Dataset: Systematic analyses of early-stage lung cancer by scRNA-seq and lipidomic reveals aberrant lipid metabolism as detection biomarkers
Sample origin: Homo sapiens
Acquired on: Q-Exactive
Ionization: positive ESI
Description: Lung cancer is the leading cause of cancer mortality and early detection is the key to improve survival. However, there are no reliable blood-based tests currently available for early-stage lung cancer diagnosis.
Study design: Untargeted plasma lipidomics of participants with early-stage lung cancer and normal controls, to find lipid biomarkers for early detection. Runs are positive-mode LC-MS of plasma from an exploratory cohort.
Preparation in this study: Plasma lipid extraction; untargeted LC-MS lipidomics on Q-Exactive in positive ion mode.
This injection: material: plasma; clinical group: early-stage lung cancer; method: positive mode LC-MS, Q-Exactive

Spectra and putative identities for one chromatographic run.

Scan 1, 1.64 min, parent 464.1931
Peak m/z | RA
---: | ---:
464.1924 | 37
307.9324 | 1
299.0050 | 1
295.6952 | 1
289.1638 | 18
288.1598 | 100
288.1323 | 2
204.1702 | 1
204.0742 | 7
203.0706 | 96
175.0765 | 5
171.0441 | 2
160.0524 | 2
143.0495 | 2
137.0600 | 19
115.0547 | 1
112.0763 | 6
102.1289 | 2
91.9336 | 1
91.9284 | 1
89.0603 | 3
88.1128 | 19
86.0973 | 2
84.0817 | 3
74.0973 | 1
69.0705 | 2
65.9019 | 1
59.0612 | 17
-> Ion C23H30NO9+, likely [M+H]+ of C23H29NO9; structure open. Class: Organooxygen compounds. Estimated probability 0.96.
Peak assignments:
  464.1924: precursor
  288.1598: C17H22NO3+
  203.0706: C12H11O3+
  175.0765: C11H11O2+
  137.0600: C8H9O2+
  112.0763: C6H10NO+
  88.1128: C5H14N+
Chance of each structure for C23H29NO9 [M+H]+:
  COc1cc(C=CC=CC(=O)N2CCCCC2)ccc1OC1OC(C(=O)O)C(O)C(O)C1O (in silico), p=0.21
  COc1ccc(C=CC=CC(=O)N2CCCCC2)cc1OC1OC(C(=O)O)C(O)C(O)C1O (in silico), p=0.03
  something else, p=0.76

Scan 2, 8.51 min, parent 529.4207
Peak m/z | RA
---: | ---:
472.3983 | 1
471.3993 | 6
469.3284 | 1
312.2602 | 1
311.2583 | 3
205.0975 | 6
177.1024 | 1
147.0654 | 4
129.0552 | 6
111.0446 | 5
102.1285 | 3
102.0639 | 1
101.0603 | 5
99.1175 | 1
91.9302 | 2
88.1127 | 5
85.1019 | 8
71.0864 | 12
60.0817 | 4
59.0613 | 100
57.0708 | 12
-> Ion formula C29H57N2O6+; adduct and structure open. Another ion of the same compound would help confirm this. Estimated probability 0.90.
Peak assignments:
  205.0975: C11H13N2O2+
  147.0654: C6H11O4+
  129.0552: C6H9O3+
  111.0446: C6H7O2+
  101.0603: C5H9O2+
  88.1127: C5H14N+
  85.1019: C6H13+
  71.0864: C5H11+
  59.0613: C2H7N2+
  57.0708: C4H9+

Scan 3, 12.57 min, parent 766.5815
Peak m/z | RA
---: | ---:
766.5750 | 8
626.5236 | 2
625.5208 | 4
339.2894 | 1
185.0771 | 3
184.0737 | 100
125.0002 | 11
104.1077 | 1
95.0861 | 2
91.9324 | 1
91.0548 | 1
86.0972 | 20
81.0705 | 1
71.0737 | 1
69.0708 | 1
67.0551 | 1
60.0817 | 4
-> Lipid PC O-36:5 (C44H81NO7P, [M]+), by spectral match. (ether phosphatidylcholine).
Peak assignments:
  766.5750: precursor
  184.0737: C5H15NO4P+
  125.0002: C2H6O4P+
  104.1077: C5H14NO+
  86.0972: C5H12N+
  81.0705: C6H9+

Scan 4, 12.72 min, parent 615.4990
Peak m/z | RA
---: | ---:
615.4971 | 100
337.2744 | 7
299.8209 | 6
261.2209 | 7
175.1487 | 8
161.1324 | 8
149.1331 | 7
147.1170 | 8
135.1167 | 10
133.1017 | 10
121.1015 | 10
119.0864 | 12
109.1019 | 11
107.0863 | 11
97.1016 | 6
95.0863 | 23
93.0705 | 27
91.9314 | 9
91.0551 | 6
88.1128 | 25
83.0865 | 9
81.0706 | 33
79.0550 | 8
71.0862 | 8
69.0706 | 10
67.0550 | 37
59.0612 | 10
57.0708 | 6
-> Ion formula C39H67O5+; adduct and structure open. Class: Glycerolipids. Estimated probability 0.99.
Peak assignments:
  615.4971: precursor
  337.2744: C21H37O3+
  261.2209: C18H29O+
  175.1487: C13H19+
  161.1324: C12H17+
  149.1331: C11H17+
  147.1170: C11H15+
  135.1167: C10H15+
  133.1017: C10H13+
  121.1015: C9H13+
  119.0864: C9H11+
  109.1019: C8H13+
  107.0863: C8H11+
  97.1016: C7H13+
  95.0863: C7H11+
  93.0705: C7H9+
  91.0551: C7H7+
  83.0865: C6H11+
  81.0706: C6H9+
  79.0550: C6H7+
  71.0862: C5H11+
  69.0706: C5H9+
  67.0550: C5H7+
  57.0708: C4H9+

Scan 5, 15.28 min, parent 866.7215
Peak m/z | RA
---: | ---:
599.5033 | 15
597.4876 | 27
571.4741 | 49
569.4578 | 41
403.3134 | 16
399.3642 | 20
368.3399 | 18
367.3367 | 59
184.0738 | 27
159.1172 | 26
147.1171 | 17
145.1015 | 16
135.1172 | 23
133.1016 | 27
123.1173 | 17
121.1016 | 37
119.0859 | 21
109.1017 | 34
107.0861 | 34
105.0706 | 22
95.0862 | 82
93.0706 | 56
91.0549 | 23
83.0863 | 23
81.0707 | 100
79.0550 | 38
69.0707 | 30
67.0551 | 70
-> Lipid: TG 52:7 (C55H92O6, [M+NH4]+).
Peak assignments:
  599.5033: C39H67O4+
  597.4876: C39H65O4+
  571.4741: C37H63O4+
  569.4578: C37H61O4+
  399.3642: C28H47O+
  367.3367: C27H43+
  159.1172: C12H15+
  147.1171: C11H15+
  145.1015: C11H13+
  135.1172: C10H15+
  133.1016: C10H13+
  123.1173: C9H15+
  121.1016: C9H13+
  119.0859: C9H11+
  109.1017: C8H13+
  107.0861: C8H11+
  105.0706: C8H9+
  95.0862: C7H11+
  93.0706: C7H9+
  91.0549: C7H7+
  83.0863: C6H11+
  81.0707: C6H9+
  79.0550: C6H7+
  69.0707: C5H9+
  67.0551: C5H7+

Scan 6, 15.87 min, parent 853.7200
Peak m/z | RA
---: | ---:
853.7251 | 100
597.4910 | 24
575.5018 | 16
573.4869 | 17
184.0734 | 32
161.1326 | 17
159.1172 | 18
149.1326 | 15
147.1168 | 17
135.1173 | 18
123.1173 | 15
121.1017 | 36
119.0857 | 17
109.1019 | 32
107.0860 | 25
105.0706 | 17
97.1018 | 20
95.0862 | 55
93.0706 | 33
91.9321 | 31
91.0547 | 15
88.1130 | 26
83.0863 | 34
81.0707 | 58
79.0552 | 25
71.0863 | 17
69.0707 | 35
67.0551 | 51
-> Precursor ion composition C50H98N2O6P+; no structure assigned.
Peak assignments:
  853.7251: precursor
  184.0734: C5H15NO4P+
  161.1326: C12H17+
  159.1172: C12H15+
  149.1326: C11H17+
  147.1168: C11H15+
  135.1173: C10H15+
  123.1173: C9H15+
  121.1017: C9H13+
  119.0857: C9H11+
  109.1019: C8H13+
  107.0860: C8H11+
  105.0706: C8H9+
  97.1018: C7H13+
  95.0862: C7H11+
  93.0706: C7H9+
  91.0547: C7H7+
  88.1130: C5H14N+
  83.0863: C6H11+
  81.0707: C6H9+
  79.0552: C6H7+
  71.0863: C5H11+
  69.0707: C5H9+
  67.0551: C5H7+

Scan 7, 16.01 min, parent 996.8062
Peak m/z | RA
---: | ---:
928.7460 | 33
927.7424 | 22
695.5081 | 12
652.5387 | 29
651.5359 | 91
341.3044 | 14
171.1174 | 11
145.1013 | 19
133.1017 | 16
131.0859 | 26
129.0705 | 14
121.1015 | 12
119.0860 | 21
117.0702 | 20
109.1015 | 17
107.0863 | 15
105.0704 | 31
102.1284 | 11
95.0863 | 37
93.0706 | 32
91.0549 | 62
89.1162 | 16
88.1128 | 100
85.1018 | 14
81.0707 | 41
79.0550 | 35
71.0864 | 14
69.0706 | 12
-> Ion formula C65H106NO6+; adduct and structure open. Class: Glycerolipids. Estimated probability 0.99.
Peak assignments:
  928.7460: C60H98NO6+ (loss of C5H8)
  927.7424: C61H99O6+ (loss of C4H7N)
  695.5081: C47H67O4+
  651.5359: C43H71O4+
  341.3044: C21H41O3+
  171.1174: C13H15+
  145.1013: C11H13+
  133.1017: C10H13+
  131.0859: C10H11+
  129.0705: C10H9+
  121.1015: C9H13+
  119.0860: C9H11+
  117.0702: C9H9+
  109.1015: C8H13+
  107.0863: C8H11+
  105.0704: C8H9+
  95.0863: C7H11+
  93.0706: C7H9+
  91.0549: C7H7+
  85.1018: C6H13+
  81.0707: C6H9+
  79.0550: C6H7+
  71.0864: C5H11+
  69.0706: C5H9+

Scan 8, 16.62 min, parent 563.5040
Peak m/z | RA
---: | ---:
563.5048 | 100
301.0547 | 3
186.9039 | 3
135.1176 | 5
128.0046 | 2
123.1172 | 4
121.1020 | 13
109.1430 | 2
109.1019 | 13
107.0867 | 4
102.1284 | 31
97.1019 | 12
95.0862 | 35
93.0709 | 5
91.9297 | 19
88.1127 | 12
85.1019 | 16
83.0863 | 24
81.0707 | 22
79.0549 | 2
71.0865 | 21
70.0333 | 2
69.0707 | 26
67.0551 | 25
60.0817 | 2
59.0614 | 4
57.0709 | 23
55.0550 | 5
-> Ion C36H67O4+, likely [M+H-H2O]+ of C36H68O5; structure open. Class: Glycerolipids. Estimated probability 0.92.
Peak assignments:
  563.5048: precursor
  135.1176: C10H15+
  123.1172: C9H15+
  121.1020: C9H13+
  109.1019: C8H13+
  107.0867: C8H11+
  97.1019: C7H13+
  95.0862: C7H11+
  93.0709: C7H9+
  85.1019: C6H13+
  83.0863: C6H11+
  81.0707: C6H9+
  79.0549: C6H7+
  71.0865: C5H11+
  69.0707: C5H9+
  67.0551: C5H7+
  57.0709: C4H9+
  55.0550: C4H7+

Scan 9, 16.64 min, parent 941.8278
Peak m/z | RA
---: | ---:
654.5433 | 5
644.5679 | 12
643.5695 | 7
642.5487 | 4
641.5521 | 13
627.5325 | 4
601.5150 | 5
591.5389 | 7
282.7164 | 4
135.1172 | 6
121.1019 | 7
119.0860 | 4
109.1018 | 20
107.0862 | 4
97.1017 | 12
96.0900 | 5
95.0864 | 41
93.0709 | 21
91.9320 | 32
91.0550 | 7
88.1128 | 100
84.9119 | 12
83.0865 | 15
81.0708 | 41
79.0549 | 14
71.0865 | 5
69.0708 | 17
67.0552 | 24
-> Ion formula C59H109N2O6+; adduct and structure open. Another ion of the same compound would help confirm this. Estimated probability 0.92.
Peak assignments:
  644.5679: C41H74NO4+
  627.5325: C36H71N2O6+
  601.5150: C34H69N2O6+
  591.5389: C38H71O4+
  135.1172: C10H15+
  121.1019: C9H13+
  119.0860: C9H11+
  109.1018: C8H13+
  97.1017: C7H13+
  95.0864: C7H11+
  93.0709: C7H9+
  91.0550: C7H7+
  88.1128: C5H14N+
  83.0865: C6H11+
  81.0708: C6H9+
  79.0549: C6H7+
  71.0865: C5H11+
  69.0708: C5H9+
  67.0552: C5H7+

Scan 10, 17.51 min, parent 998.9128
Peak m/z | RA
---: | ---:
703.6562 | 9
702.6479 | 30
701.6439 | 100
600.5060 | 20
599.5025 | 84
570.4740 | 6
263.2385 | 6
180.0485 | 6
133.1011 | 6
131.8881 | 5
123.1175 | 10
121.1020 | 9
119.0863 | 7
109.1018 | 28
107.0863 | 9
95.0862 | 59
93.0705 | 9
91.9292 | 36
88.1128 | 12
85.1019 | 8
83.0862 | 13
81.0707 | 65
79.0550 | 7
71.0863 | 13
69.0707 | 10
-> Ion formula C64H120NO6+; adduct and structure open. Class: Glycerolipids. Estimated probability 1.00.
Peak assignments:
  701.6439: C46H85O4+
  599.5025: C39H67O4+
  570.4740: C33H64NO6+
  263.2385: C18H31O+
  133.1011: C10H13+
  123.1175: C9H15+
  121.1020: C9H13+
  119.0863: C9H11+
  109.1018: C8H13+
  107.0863: C8H11+
  95.0862: C7H11+
  93.0705: C7H9+
  85.1019: C6H13+
  83.0862: C6H11+
  81.0707: C6H9+
  79.0550: C6H7+
  71.0863: C5H11+
  69.0707: C5H9+
